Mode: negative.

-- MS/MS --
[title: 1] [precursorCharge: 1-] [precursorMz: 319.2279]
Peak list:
59.014=1 <C2H3O2->
83.050=1 <C5H7O->
219.176=2 <C15H23O->
241.197=2 <C18H25->
271.207=1 <C19H27O->
285.187=1 <C19H25O2->
289.217=2 <C19H29O2->
289.868=1
319.228=100 <C20H31O3- precursor>
Interpretation: The ion is C20H31O3-. (p = 1.00). Collision energy 27.5.

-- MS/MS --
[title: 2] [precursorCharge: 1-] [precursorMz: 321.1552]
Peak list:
59.014=100 <C2H3O2->
89.024=4 <C3H5O3->
Interpretation: Ion C14H25O8-, likely [M-H]- of C14H26O8; structure open. (p = 0.72). Collision energy 27.5.

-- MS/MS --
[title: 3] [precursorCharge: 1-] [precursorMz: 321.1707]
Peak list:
57.034=7 <C3H5O->
59.014=11 <C2H3O2->
71.050=11 <C4H7O->
81.035=7 <C5H5O->
83.050=6 <C5H7O->
93.035=11 <C6H5O->
95.050=69 <C6H7O->
97.066=11 <C6H9O->
107.050=9 <C7H7O->
109.066=16 <C7H9O->
111.045=8 <C6H7O2->
121.030=9 <C7H5O2->
123.045=6 <C7H7O2->
123.082=10 <C8H11O->
125.097=68 <C8H13O->
135.045=9 <C8H7O2->
149.061=10 <C9H9O2->
151.077=100 <C9H11O2->
152.080=6
167.071=9 <C9H11O3->
171.102=12 <C9H15O3->
185.118=20 <C10H17O3->
223.134=7 <C13H19O3->
237.113=5
263.129=6 <C15H19O4->
265.145=26 <C15H21O4->
303.160=12
321.172=41 <C18H25O5- precursor>
Interpretation: Ion C18H25O5-, likely [M-H]- of C18H26O5; structure open. (p = 0.99). Collision energy 27.5.

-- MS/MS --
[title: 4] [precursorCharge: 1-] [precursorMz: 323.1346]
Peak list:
58.006=5
59.014=90 <C2H3O2->
71.014=51 <C3H3O2->
72.993=2
83.014=2
85.030=8 <C4H5O2->
87.009=2
89.024=53 <C3H5O3->
95.014=3
101.024=32 <C4H5O3->
113.024=18 <C5H5O3->
119.035=24 <C4H7O4->
143.035=2
149.045=2
161.046=2
179.056=3
323.135=100 <C13H23O9- precursor>
Interpretation: The ion is C13H23O9-. (p = 1.00). Collision energy 27.5.

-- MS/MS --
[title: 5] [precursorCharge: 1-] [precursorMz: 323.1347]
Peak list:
57.034=2
58.006=3
59.014=100 <C2H3O2->
71.014=50 <C3H3O2->
72.993=3
83.014=3
85.030=11 <C4H5O2->
87.009=2
89.024=57 <C3H5O3->
95.014=4 <C5H3O2->
101.024=32 <C4H5O3->
113.024=19 <C5H5O3->
119.035=24 <C4H7O4->
143.035=4
161.045=3
179.056=3
323.135=84 <C13H23O9- precursor>
Interpretation: The ion is C13H23O9-. (p = 1.00). Collision energy 27.5.

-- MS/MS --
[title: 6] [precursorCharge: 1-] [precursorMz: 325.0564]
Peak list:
59.014=11
87.009=9 <C3H3O3->
103.004=3
112.988=12
117.035=9 <C8H5O->
134.037=73 <C8H6O2-•>
135.041=3
149.009=2 <C4H5O6->
149.061=9 <C9H9O2->
178.028=5
193.051=100 <C10H9O4->
194.054=7
Interpretation: Level 3: related to the [M-H]- ion of feruloyl malate, COc1cc(C=CC(=O)OC(CC(=O)O)C(=O)O)ccc1O, with +O (+15.9949 Da). (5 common, 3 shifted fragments) Formula C14H14O9, [M-H]-. Probably an extra oxygen (hydroxylated or oxidized form); the site is not known. The formula is firmer than the structure. Collision energy 27.5.

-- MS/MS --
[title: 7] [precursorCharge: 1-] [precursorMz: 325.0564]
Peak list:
59.014=48 <C2H3O2->
72.993=3
87.009=21 <C3H3O3->
103.004=17 <C3H3O4->
117.035=15 <C8H5O->
119.050=2
130.998=7 <C4H3O5->
134.037=52 <C8H6O2-•>
137.024=4
145.030=48 <C9H5O2->
146.033=2
149.009=4
149.061=9 <C9H9O2->
163.040=5 <C9H7O3->
178.027=20 <C9H6O4-•>
193.051=100 <C10H9O4->
194.054=5
Interpretation: Ion C14H13O9-, likely [M-H]- of C14H14O9; structure open. (p = 0.97). Collision energy 27.5.
Ranked candidates for C14H14O9 [M-H]-: Fertaric acid, COc1cc(C=CC(=O)OC(C(=O)O)C(O)C(=O)O)ccc1O, p=49% | COc1cc(C=CC(=O)OC(=O)C(O)C(O)C(=O)O)ccc1O, p=5% | other, p=46%

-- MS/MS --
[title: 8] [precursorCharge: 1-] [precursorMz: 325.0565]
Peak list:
59.014=8
87.009=9 <C3H3O3->
103.004=5
112.988=9
117.035=7 <C8H5O->
119.050=12
134.037=77 <C8H6O2-•>
135.041=3
149.061=6 <C9H9O2->
163.040=10
178.027=5
193.051=100 <C10H9O4->
194.054=4
Interpretation: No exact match. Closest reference: feruloyl malate, COc1cc(C=CC(=O)OC(CC(=O)O)C(=O)O)ccc1O ([M-H]- 309.0616), shifted by +15.9949 (+O). 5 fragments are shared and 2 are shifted. Ion C14H13O9-, neutral C14H14O9. Probably an extra oxygen (hydroxylated or oxidized form); the site is not known. The scaffold is a hypothesis. Collision energy 27.5.

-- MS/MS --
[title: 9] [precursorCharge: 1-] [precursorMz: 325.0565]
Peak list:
59.014=8 <C2H3O2->
87.009=8 <C3H3O3->
103.004=4 <C3H3O4->
112.988=9 <C4HO4->
117.035=5 <C8H5O->
134.037=66 <C8H6O2-•>
135.041=2
149.061=6 <C9H9O2->
178.027=4
193.051=100 <C10H9O4->
194.054=4
Interpretation: Ion C14H13O9-, likely [M-H]- of C14H14O9; structure open. (p = 1.00). Collision energy 27.5.
Ranked candidates for C14H14O9 [M-H]-: Fertaric acid, COc1cc(C=CC(=O)OC(C(=O)O)C(O)C(=O)O)ccc1O, p=49% | COc1cc(C=CC(=O)OC(=O)C(O)C(O)C(=O)O)ccc1O, p=5% | other, p=46%

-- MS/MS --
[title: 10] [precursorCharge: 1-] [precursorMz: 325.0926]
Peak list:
59.014=9 <C2H3O2->
71.014=6 <C3H3O2->
72.993=5 <C2HO3->
73.030=5 <C3H5O2->
75.009=38 <C2H3O3->
81.035=6 <C5H5O->
87.009=5 <C3H3O3->
99.009=4 <C4H3O3->
99.045=6 <C5H7O2->
119.050=49 <C8H7O->
134.037=7
135.046=4
143.035=10 <C6H7O4->
145.029=3
161.046=13 <C6H9O5->
163.040=69 <C9H7O3->
164.044=4
179.056=100 <C6H11O6->
180.060=3
193.051=6 <C10H9O4->
325.093=7 <C15H17O8- precursor>
Interpretation: Ion C15H17O8-, likely [M-H]- of C15H18O8; structure open. (p = 1.00). Collision energy 27.5.

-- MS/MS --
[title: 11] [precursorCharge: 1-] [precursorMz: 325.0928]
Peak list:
59.014=7 <C2H3O2->
71.014=3
71.050=3
72.993=7 <C2HO3->
73.029=2
75.009=33 <C2H3O3->
81.035=4 <C5H5O->
87.009=4
99.009=3
99.045=7 <C5H7O2->
119.050=32 <C8H7O->
134.038=4
143.035=11 <C6H7O4->
161.046=11 <C6H9O5->
163.040=36 <C9H7O3->
164.043=2
179.056=100 <C6H11O6->
180.060=3
193.051=6 <C10H9O4->
325.093=5 <C15H17O8- precursor>
Interpretation: Ion C15H17O8-, likely [M-H]- of C15H18O8; structure open. (p = 1.00). Collision energy 27.5.

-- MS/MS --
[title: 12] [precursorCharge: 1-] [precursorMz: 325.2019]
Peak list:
58.006=5
97.066=3
127.076=3
151.113=6 <C10H15O->
153.129=4
165.129=2
181.124=3
193.051=2
197.118=11 <C11H17O3->
199.134=30 <C11H19O3->
200.137=2
209.118=6 <C12H17O3->
215.129=6 <C11H19O4->
227.129=100 <C12H19O4->
228.132=6
229.144=15 <C12H21O4->
289.181=3
307.192=12 <C18H27O4->
325.202=5 <C18H29O5- precursor>
Interpretation: Ion C18H29O5-, likely [M-H]- of C18H30O5; structure open. (p = 0.98). Collision energy 27.5.

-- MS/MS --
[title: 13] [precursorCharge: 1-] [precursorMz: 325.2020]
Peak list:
53.942=20
57.034=49 <C3H5O->
59.014=32 <C2H3O2->
69.035=37 <C4H5O->
81.035=25 <C5H5O->
83.014=54 <C4H3O2->
83.051=28 <C5H7O->
97.029=24 <C5H5O2->
97.066=54 <C6H9O->
116.030=21
123.045=28 <C7H7O2->
123.082=41 <C8H11O->
125.097=100 <C8H13O->
135.082=21 <C9H11O->
137.097=44 <C9H13O->
142.028=19 <C6H6O4-•>
163.113=20 <C11H15O->
167.107=47 <C10H15O2->
170.187=18
181.123=23 <C11H17O2->
185.118=34 <C10H17O3->
191.143=26
207.102=38
209.118=66 <C12H17O3->
232.159=22
289.180=37
Interpretation: Ion C18H29O5-, likely [M-H]- of C18H30O5; structure open. (p = 0.97). Collision energy 27.5.

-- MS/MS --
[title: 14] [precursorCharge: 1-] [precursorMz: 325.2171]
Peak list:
149.097=92 <C10H13O->
150.101=6
163.113=100 <C11H15O->
164.116=7
183.012=17
325.217=91 <C22H29O2- precursor>
Interpretation: Ion C22H29O2-, likely [M-H]- of C22H30O2; structure open. (p = 1.00). Collision energy 27.5.
Ranked candidates for C22H30O2 [M-H]-: Cc1cc(Cc2cc(C)cc(C(C)(C)C)c2O)c(O)c(C(C)C)c1, p=19% | Cc1cc(Cc2cccc(C(C)(C)C)c2O)c(O)c(C(C)(C)C)c1, p=5% | Cc1cc(Cc2cc(C(C)(C)C)ccc2O)c(O)c(C(C)(C)C)c1, p=4% | Cc1cc(O)c(C(C)C)cc1Cc1cc(C(C)(C)C)c(O)cc1C, p=3% | Cc1cc(C(C)(C)C)cc(Cc2cc(C(C)(C)C)ccc2O)c1O (in silico), p=3% | other, p=66%

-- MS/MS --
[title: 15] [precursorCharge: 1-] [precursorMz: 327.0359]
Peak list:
59.014=12 <C2H3O2->
72.993=6 <C2HO3->
87.009=19 <C3H3O3->
93.035=17 <C6H5O->
105.035=9 <C7H5O->
107.050=7 <C7H7O->
119.050=67 <C8H7O->
120.054=7
121.030=6 <C7H5O2->
123.045=18 <C7H7O2->
133.030=100 <C8H5O2->
134.038=20 <C8H6O2-•>
135.040=9
136.042=7
143.051=9 <C10H7O->
149.009=34 <C4H5O6->
151.040=23 <C8H7O3->
163.040=29 <C9H7O3->
164.043=6
165.041=14
177.019=15 <C9H5O4->
193.050=20 <C10H9O4->
194.054=9
195.030=56 <C9H7O5->
195.056=17
237.092=27
239.108=7
283.098=46
Interpretation: Ion C13H11O10-, likely [M-H]- of C13H12O10; structure open. (p = 0.99). Collision energy 27.5.
Ranked candidates for C13H12O10 [M-H]-: O=C(C=Cc1cc(O)c(O)cc1O)OC(C(=O)O)C(O)C(=O)O (in silico), p=7% | O=C(C=Cc1ccc(O)c(O)c1O)OC(C(=O)O)C(O)C(=O)O (in silico), p=3% | other, p=90%

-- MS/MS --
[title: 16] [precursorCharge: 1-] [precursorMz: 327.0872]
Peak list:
93.035=27 <C6H5O->
96.993=4 <C4HO3->
106.042=2
117.035=2
119.050=84 <C8H7O->
120.054=4
123.045=2
131.051=6 <C9H7O->
132.058=2
133.029=4 <C8H5O2->
143.050=16 <C10H7O->
145.030=2
145.066=2
163.040=68 <C9H7O3->
164.043=4
171.045=3
211.077=5 <C14H11O2->
221.097=2
235.076=4
237.091=8
239.108=5 <C16H15O2->
265.087=18 <C17H13O3->
283.098=22 <C17H15O4->
284.100=2
309.077=4
327.087=100 <C18H15O6- precursor>
Interpretation: The ion is C18H15O6-. (p = 1.00). Collision energy 27.5.

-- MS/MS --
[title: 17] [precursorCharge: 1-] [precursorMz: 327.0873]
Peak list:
59.014=9 <C2H3O2->
71.014=5 <C3H3O2->
87.009=5 <C3H3O3->
93.035=13 <C6H5O->
109.030=7 <C6H5O2->
119.050=100 <C8H7O->
120.054=5
132.058=4
133.029=4
134.037=5
135.046=6 <C8H7O2->
137.024=26 <C7H5O3->
145.066=6 <C10H9O->
146.037=10 <C9H6O2-•>
147.045=11 <C9H7O2->
151.040=4
159.045=4
163.040=58 <C9H7O3->
164.043=4
177.056=6 <C10H9O3->
210.069=4
211.076=58 <C14H11O2->
212.079=6
237.092=12 <C16H13O2->
239.108=10 <C16H15O2->
283.098=78 <C17H15O4->
284.102=6
327.087=92 <C18H15O6- precursor>
Interpretation: The ion is C18H15O6-. (p = 1.00). Collision energy 27.5.

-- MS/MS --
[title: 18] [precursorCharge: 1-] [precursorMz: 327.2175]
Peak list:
57.034=20 <C3H5O->
59.014=25 <C2H3O2->
79.094=15
83.014=23 <C4H3O2->
83.050=38 <C5H7O->
97.066=22 <C6H9O->
125.097=44 <C8H13O->
139.112=30 <C9H15O->
163.114=19 <C11H15O->
165.128=56 <C11H17O->
167.108=70 <C10H15O2->
181.123=19 <C11H17O2->
209.119=100 <C12H17O3->
236.219=15
247.206=24
291.196=68
327.216=39 <C18H31O5- precursor>
Interpretation: Ion C18H31O5-, likely [M-H]- of C18H32O5; structure open. (p = 0.99). Collision energy 27.5.

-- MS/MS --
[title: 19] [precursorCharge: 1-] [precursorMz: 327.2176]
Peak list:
57.035=2 <C3H5O->
73.029=1
83.050=2 <C5H7O->
97.066=1
99.081=2 <C6H11O->
111.081=2 <C7H11O->
119.932=1
125.097=2
127.076=4 <C7H11O2->
129.092=26 <C7H13O2->
130.096=1
141.092=8 <C8H13O2->
141.129=1
163.113=3 <C11H15O->
165.128=2
171.103=3 <C9H15O3->
185.118=37 <C10H17O3->
186.122=2
197.118=35 <C11H17O3->
198.121=2
209.118=42 <C12H17O3->
210.122=3
211.134=2 <C12H19O3->
227.128=2
291.197=8 <C18H27O3->
309.207=12 <C18H29O4->
310.211=1
327.217=100 <C18H31O5- precursor>
Interpretation: Ion C18H31O5-, likely [M-H]- of C18H32O5; structure open. (p = 0.98). Collision energy 27.5.

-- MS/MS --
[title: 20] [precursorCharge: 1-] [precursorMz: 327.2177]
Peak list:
57.034=2
69.035=2
83.050=1
85.030=6 <C4H5O2->
95.050=1
97.066=4 <C6H9O->
110.038=1
125.098=1 <C8H13O->
127.113=2 <C8H15O->
137.097=2 <C9H13O->
155.108=1
167.144=1
171.103=17 <C9H15O3->
172.106=1
177.128=1 <C12H17O->
183.139=5 <C11H19O2->
185.118=1 <C10H17O3->
193.123=1 <C12H17O2->
209.119=2 <C12H17O3->
211.134=21 <C12H19O3->
212.137=1
221.118=2
229.144=14 <C12H21O4->
230.148=2
239.130=1 <C13H19O4->
291.196=4 <C18H27O3->
309.208=1
327.218=100 <C18H31O5- precursor>
Interpretation: C18H32O5, seen as [M-H]-: FA 18:2;O3. Collision energy 27.5.

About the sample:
Organism listed for the study: Pterocarpus macrocarpus
Instrument: Q Exactive
Title: Reference metabolome of Pterocarpus macrocarpus, several tissues, redundant spectra removed
